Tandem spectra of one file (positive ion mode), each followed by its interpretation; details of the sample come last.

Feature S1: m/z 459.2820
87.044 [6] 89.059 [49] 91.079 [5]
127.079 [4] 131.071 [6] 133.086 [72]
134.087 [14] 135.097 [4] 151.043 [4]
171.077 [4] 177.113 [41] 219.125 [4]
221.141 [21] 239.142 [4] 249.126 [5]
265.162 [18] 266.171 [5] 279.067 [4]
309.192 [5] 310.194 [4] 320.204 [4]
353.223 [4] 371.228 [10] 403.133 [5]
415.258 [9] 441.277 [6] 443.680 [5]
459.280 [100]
Best structure, with high confidence: decaethylene glycol, OCCOCCOCCOCCOCCOCCOCCOCCOCCOCCO (C20H42O11, [M+H]+). Likely class: Organooxygen compounds. RT 2.8 min.
Assigned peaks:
  87.044 C4H7O2+
  89.059 C4H9O2+ (*CCOCCO)
  131.071 C6H11O3+
  133.086 C6H13O3+ (*CCOCCOCCO)
  177.113 C8H17O4+ (*CCOCCOCCOCCO)
  239.142 C17H19O+
  249.126 C18H17O+
  265.162 C12H25O6+ (*CCOCCOCCOCCOCCOCCO)
  309.192 C14H29O7+ (*CCOCCOCCOCCOCCOCCOCCO)
  371.228 C16H35O9+ (*OCCOCCOCCOCCOCCOCCOCCOCCO)
  415.258 C18H39O10+ (loss of C2H4O)
  459.280 C20H43O11+ precursor
Chance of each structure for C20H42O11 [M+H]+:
  0.91 decaethylene glycol, OCCOCCOCCOCCOCCOCCOCCOCCOCCOCCO
  0.09 not listed

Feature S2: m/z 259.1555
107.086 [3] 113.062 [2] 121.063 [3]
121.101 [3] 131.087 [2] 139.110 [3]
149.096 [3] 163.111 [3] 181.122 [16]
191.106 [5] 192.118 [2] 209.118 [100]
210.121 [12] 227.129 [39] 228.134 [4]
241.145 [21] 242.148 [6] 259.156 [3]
Ion C13H23O5+, likely [M+H]+ of C13H22O5; structure open. RT 4.3 min.
Assigned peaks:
  181.122 C11H17O2+ (loss of C2H6O3)
  191.106 C12H15O2+ (loss of CH8O3)
  209.118 C12H17O3+ (loss of CH6O2)
  227.129 C12H19O4+ (loss of CH4O)
  241.145 C13H21O4+ (loss of H2O)
  259.156 C13H23O5+ precursor

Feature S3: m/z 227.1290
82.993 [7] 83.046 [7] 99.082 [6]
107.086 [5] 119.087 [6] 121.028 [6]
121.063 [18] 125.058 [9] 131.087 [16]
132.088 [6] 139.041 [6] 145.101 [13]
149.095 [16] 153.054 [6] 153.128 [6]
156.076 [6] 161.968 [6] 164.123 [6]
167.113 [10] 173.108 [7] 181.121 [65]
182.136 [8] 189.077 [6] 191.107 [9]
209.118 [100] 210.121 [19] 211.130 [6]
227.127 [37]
Composition C12H19O4+; not identified further. RT 4.3 min.
Assigned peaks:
  107.086 C8H11+
  119.087 C9H11+
  121.028 C7H5O2+
  121.063 C8H9O+
  125.058 C7H9O2+
  131.087 C10H11+ (loss of C2H8O4)
  145.101 C11H13+ (loss of CH6O4)
  149.095 C10H13O+ (loss of C2H6O3)
  153.054 C8H9O3+ (loss of C4H10O)
  153.128 C10H17O+ (loss of C2H2O3)
  181.121 C11H17O2+ (loss of CH2O2)
  191.107 C12H15O2+ (loss of 2 H2O)
  209.118 C12H17O3+ (loss of H2O)
  227.127 C12H19O4+ precursor

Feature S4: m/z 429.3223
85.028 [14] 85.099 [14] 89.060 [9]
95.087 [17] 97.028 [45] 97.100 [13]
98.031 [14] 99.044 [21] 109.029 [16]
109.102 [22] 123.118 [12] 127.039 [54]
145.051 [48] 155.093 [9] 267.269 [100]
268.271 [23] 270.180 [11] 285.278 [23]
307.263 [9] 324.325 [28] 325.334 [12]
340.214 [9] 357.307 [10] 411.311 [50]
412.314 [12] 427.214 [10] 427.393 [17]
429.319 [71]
Composition C24H45O6+; not identified further. RT 6.6 min.
Assigned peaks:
  85.028 C4H5O2+
  97.028 C5H5O2+
  97.100 C7H13+
  99.044 C5H7O2+
  109.029 C6H5O2+
  109.102 C8H13+
  123.118 C9H15+
  127.039 C6H7O3+
  145.051 C6H9O4+
  267.269 C18H35O+
  285.278 C18H37O2+
  307.263 C20H35O2+
  411.311 C24H43O5+ (loss of H2O)
  429.319 C24H45O6+ precursor

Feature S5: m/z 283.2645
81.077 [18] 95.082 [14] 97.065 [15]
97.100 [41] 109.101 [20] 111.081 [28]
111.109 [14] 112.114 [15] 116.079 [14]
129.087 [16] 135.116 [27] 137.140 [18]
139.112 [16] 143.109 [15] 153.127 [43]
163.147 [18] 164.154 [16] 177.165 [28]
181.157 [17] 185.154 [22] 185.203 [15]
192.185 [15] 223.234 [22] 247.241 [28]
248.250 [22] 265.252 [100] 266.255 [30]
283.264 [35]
Composition C18H35O2+; not identified further. RT 6.6 min.
Assigned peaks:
  97.065 C6H9O+
  97.100 C7H13+
  109.101 C8H13+
  111.081 C7H11O+
  135.116 C10H15+
  139.112 C9H15O+
  153.127 C10H17O+
  181.157 C12H21O+
  185.154 C11H21O2+ (loss of C7H14)
  247.241 C18H31+ (loss of 2 H2O)
  265.252 C18H33O+ (loss of H2O)
  283.264 C18H35O2+ precursor

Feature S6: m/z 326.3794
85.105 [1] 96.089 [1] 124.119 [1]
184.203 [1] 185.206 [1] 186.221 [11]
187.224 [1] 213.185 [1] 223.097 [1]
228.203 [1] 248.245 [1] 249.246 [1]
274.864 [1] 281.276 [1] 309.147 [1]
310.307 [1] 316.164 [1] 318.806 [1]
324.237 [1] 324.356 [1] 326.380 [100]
[M]+ of C22H48N: Didecyl-dimethylammonium, CCCCCCCCCC[N+](C)(C)CCCCCCCCCC, or an isomer much like it. Likely class: Organonitrogen compounds. RT 6.6 min.
Assigned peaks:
  186.221 C12H28N+
  326.380 C22H48N+ precursor
Chance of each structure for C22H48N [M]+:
  0.44 Didecyl-dimethylammonium, CCCCCCCCCC[N+](C)(C)CCCCCCCCCC
  0.56 not listed

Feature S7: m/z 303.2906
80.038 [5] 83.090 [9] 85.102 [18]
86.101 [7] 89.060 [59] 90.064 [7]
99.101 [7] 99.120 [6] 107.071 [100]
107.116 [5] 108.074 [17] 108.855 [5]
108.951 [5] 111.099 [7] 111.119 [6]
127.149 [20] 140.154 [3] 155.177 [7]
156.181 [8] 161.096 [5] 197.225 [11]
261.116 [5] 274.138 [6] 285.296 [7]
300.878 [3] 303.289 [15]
Ion C18H39O3+, likely [M+H]+ of C18H38O3; structure open. RT 7.6 min.
Assigned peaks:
  85.102 C6H13+
  107.071 C4H11O3+
  127.149 C9H19+
  197.225 C14H29+
  303.289 C18H39O3+ precursor
Chance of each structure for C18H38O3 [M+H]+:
  0.52 2-(2-tetradecoxyethoxy)ethanol, CCCCCCCCCCCCCCOCCOCCO
  0.48 not listed

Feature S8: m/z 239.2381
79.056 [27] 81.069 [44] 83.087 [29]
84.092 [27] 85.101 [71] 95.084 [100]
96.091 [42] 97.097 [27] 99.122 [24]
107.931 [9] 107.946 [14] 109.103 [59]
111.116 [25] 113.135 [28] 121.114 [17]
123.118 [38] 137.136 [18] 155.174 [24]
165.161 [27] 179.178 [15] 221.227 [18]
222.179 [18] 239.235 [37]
Composition C16H31O+; not identified further. Likely class: Fatty Acyls. RT 7.8 min.
Assigned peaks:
  81.069 C6H9+
  83.087 C6H11+
  85.101 C6H13+
  95.084 C7H11+
  109.103 C8H13+
  111.116 C8H15+
  123.118 C9H15+
  179.178 C13H23+ (loss of C3H8O)
  221.227 C16H29+ (loss of H2O)
  239.235 C16H31O+ precursor

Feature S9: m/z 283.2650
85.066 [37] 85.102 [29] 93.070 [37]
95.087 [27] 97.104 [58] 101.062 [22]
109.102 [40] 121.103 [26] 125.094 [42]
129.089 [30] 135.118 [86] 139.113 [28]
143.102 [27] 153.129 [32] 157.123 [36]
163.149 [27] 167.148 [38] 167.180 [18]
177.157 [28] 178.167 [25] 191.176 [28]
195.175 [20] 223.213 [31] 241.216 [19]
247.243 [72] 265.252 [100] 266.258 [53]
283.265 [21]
Composition C18H35O2+; not identified further. RT 8.0 min.
Assigned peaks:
  85.066 C5H9O+
  85.102 C6H13+
  93.070 C7H9+
  95.087 C7H11+
  109.102 C8H13+
  121.103 C9H13+
  135.118 C10H15+
  139.113 C9H15O+
  153.129 C10H17O+
  157.123 C9H17O2+
  167.180 C12H23+
  195.175 C13H23O+ (loss of C5H12O)
  241.216 C15H29O2+ (loss of C3H6)
  247.243 C18H31+ (loss of 2 H2O)
  265.252 C18H33O+ (loss of H2O)
  283.265 C18H35O2+ precursor

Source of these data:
Organism or sample type: Homo sapiens
Instrument: maXis
Sample: material: hand skin swab; time: 4 months after first collection (Time2); extract: ethanol-water (1:1); method: maXis Impact, ESI positive
Data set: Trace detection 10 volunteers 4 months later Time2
